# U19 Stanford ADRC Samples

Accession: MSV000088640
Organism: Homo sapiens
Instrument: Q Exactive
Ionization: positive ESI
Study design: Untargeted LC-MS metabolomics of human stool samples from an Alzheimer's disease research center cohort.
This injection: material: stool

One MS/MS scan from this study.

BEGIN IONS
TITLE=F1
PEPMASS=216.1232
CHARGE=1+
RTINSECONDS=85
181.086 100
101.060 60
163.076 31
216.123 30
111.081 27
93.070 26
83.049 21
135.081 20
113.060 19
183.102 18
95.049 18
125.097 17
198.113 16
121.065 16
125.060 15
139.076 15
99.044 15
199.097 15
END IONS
Ion formula C10H18NO4+; adduct and structure open. Estimated probability 1.00.
Peaks: 83.049: C5H7O+; 93.070: C7H9+; 95.049: C6H7O+; 99.044: C5H7O2+; 101.060: C5H9O2+; 111.081: C7H11O+; 113.060: C6H9O2+; 121.065: C8H9O+; 125.060: C7H9O2+; 125.097: C8H13O+; 135.081: C9H11O+; 139.076: C8H11O2+; 163.076: C10H11O2+; 181.086: C10H13O3+; 198.113: C10H16NO3+; 199.097: C10H15O4+; 216.123: precursor
